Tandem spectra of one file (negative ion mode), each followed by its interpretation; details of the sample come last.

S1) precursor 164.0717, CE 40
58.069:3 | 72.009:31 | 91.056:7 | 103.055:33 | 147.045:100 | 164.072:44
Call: Phenylalanine, NC(Cc1ccccc1)C(=O)O or a close isomer (C9H11NO2, [M-H]-). Class: Carboxylic acids and derivatives. Estimated probability 0.95. RT 5.5 min.
Chance of each structure for C9H11NO2 [M-H]-: 0.48 Phenylalanine, NC(Cc1ccccc1)C(=O)O; 0.52 none of these

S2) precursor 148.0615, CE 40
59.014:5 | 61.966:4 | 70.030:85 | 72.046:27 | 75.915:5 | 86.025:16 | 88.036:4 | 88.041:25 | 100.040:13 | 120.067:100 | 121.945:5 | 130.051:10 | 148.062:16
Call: The ion is C5H10NO4-. Estimated probability 1.00. RT 4.6 min.

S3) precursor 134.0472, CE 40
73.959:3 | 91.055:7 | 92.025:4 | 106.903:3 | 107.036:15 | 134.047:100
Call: The ion is C5H4N5-. Estimated probability 1.00. RT 5.7 min.

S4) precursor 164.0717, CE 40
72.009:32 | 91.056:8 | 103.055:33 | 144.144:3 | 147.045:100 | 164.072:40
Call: Phenylalanine, NC(Cc1ccccc1)C(=O)O or a close isomer (C9H11NO2, [M-H]-). Class: Carboxylic acids and derivatives. Estimated probability 0.95. RT 5.1 min.
Chance of each structure for C9H11NO2 [M-H]-: 0.48 Phenylalanine, NC(Cc1ccccc1)C(=O)O; 0.52 none of these

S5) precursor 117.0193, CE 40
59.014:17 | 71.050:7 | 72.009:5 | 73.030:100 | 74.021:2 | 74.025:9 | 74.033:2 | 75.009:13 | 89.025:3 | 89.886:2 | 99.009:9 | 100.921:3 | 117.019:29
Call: C4H5O4-; most likely C4H6O4 as [M-H]-. No structure assigned. Estimated probability 0.99. RT 4.9 min.
Chance of each structure for C4H6O4 [M-H]-: 0.36 Succinic acid, O=C(O)CCC(=O)O; 0.64 none of these

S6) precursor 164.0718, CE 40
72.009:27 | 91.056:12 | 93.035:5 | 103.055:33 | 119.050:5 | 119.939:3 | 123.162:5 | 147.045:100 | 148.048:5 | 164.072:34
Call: Phenylalanine, NC(Cc1ccccc1)C(=O)O or a close isomer (C9H11NO2, [M-H]-). Estimated probability 0.93. RT 4.5 min.
Chance of each structure for C9H11NO2 [M-H]-: 0.47 Phenylalanine, NC(Cc1ccccc1)C(=O)O; 0.53 none of these

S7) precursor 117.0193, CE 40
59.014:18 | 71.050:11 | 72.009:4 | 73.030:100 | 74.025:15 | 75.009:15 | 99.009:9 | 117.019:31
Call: The ion is C4H5O4-. Estimated probability 1.00. RT 4.3 min.

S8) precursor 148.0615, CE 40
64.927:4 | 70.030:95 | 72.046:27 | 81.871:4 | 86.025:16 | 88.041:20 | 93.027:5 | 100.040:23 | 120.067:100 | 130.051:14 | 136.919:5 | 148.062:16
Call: The ion is C5H10NO4-. Estimated probability 1.00. RT 4.4 min.

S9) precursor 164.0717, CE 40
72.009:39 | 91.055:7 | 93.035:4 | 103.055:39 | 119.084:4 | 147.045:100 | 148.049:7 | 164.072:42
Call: Phenylalanine, NC(Cc1ccccc1)C(=O)O or a close isomer (C9H11NO2, [M-H]-). Estimated probability 0.94. RT 4.7 min.
Chance of each structure for C9H11NO2 [M-H]-: 0.48 Phenylalanine, NC(Cc1ccccc1)C(=O)O; 0.52 none of these

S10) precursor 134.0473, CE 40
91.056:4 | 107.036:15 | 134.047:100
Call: The ion is C5H4N5-. Estimated probability 1.00. RT 5.3 min.

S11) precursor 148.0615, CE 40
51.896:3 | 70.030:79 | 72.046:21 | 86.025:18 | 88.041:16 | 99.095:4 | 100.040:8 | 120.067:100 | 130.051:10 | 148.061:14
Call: The ion is C5H10NO4-. Estimated probability 1.00. RT 5.2 min.

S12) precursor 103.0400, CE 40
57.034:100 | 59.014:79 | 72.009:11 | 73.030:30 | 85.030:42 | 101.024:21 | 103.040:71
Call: The ion is C4H7O3-. Estimated probability 1.00. RT 4.4 min.

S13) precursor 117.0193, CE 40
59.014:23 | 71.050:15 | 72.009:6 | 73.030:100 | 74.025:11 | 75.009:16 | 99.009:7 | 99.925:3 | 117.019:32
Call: The ion is C4H5O4-. Estimated probability 1.00. RT 4.5 min.

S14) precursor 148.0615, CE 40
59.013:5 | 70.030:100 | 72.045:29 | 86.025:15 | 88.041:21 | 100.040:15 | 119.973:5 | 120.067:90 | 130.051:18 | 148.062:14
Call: The ion is C5H10NO4-. Estimated probability 1.00. RT 4.2 min.

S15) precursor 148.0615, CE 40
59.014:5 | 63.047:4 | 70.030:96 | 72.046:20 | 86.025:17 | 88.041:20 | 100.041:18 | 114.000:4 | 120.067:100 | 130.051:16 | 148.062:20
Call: The ion is C5H10NO4-. Estimated probability 1.00. RT 5.6 min.

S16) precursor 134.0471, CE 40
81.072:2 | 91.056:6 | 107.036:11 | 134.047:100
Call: The ion is C5H4N5-. Estimated probability 1.00. RT 5.1 min.

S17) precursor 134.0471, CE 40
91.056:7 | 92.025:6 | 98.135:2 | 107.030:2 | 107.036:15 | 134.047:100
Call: The ion is C5H4N5-. Estimated probability 1.00. RT 4.9 min.

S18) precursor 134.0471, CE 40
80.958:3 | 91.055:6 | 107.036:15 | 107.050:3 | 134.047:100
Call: The ion is C5H4N5-. Estimated probability 1.00. RT 5.5 min.

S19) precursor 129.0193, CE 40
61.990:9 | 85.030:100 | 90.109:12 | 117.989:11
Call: C5H5O4-; most likely C5H6O4 as [M-H]-. No structure assigned. Estimated probability 0.98. RT 4.6 min.
Chance of each structure for C5H6O4 [M-H]-: 0.36 Itaconic acid, C=C(CC(=O)O)C(=O)O; 0.05 Citraconic acid, CC(=CC(=O)O)C(=O)O; 0.59 none of these

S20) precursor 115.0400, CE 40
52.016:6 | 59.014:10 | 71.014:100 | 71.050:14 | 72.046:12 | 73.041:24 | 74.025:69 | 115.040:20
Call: C5H7O3-; most likely C5H8O3 as [M-H]-. No structure assigned. Estimated probability 0.99. RT 4.5 min.
Chance of each structure for C5H8O3 [M-H]-: 0.30 Hydroxyethyl acrylate, C=CC(=O)OCCO; 0.09 3-ethenoxypropanoic acid, C=COCCC(=O)O; 0.04 5-oxopentanoate, O=CCCCC(=O)O; 0.57 none of these

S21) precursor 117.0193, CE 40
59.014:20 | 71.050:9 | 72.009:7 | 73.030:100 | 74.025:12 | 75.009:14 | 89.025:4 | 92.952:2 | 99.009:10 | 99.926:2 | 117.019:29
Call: The ion is C4H5O4-. Estimated probability 1.00. RT 4.7 min.

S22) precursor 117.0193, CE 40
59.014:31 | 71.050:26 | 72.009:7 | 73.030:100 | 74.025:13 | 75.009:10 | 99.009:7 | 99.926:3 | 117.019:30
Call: C4H5O4-; most likely C4H6O4 as [M-H]-. No structure assigned. Estimated probability 1.00. RT 5.7 min.
Chance of each structure for C4H6O4 [M-H]-: 0.36 Succinic acid, O=C(O)CCC(=O)O; 0.64 none of these

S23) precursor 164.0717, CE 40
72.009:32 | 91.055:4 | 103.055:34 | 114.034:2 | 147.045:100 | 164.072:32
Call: Phenylalanine, NC(Cc1ccccc1)C(=O)O or a close isomer (C9H11NO2, [M-H]-). Class: Carboxylic acids and derivatives. Estimated probability 0.95. RT 5.3 min.
Chance of each structure for C9H11NO2 [M-H]-: 0.48 Phenylalanine, NC(Cc1ccccc1)C(=O)O; 0.52 none of these

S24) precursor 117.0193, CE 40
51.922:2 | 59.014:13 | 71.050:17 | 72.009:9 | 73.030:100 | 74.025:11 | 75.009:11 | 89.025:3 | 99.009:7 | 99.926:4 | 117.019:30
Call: The ion is C4H5O4-. Estimated probability 1.00. RT 5.1 min.

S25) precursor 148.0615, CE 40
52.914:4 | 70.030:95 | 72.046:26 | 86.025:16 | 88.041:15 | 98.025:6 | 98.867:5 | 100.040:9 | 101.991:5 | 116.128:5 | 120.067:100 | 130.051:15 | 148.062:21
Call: The ion is C5H10NO4-. Estimated probability 1.00. RT 4.8 min.

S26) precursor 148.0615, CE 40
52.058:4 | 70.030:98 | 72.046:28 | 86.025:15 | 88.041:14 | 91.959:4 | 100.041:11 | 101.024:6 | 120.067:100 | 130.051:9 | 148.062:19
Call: The ion is C5H10NO4-. Estimated probability 1.00. RT 5.4 min.

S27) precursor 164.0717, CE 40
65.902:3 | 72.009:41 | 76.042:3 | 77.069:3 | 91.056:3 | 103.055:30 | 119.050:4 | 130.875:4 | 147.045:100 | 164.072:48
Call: Phenylalanine, NC(Cc1ccccc1)C(=O)O or a close isomer (C9H11NO2, [M-H]-). Estimated probability 0.94. RT 4.9 min.
Chance of each structure for C9H11NO2 [M-H]-: 0.48 Phenylalanine, NC(Cc1ccccc1)C(=O)O; 0.52 none of these

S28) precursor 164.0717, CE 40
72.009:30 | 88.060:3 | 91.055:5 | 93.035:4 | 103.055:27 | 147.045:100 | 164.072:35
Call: Phenylalanine, NC(Cc1ccccc1)C(=O)O or a close isomer (C9H11NO2, [M-H]-). Class: Carboxylic acids and derivatives. Estimated probability 0.95. RT 4.3 min.
Chance of each structure for C9H11NO2 [M-H]-: 0.48 Phenylalanine, NC(Cc1ccccc1)C(=O)O; 0.52 none of these

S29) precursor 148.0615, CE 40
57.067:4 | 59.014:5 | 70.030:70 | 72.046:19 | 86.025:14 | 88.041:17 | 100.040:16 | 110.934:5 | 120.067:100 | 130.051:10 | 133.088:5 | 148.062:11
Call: The ion is C5H10NO4-. Estimated probability 1.00. RT 5.0 min.

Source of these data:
Species: Mus musculus
Acquired on: Thermo Q Exactive Orbitrap
Extract: 80% methanol
Material: T cells
Run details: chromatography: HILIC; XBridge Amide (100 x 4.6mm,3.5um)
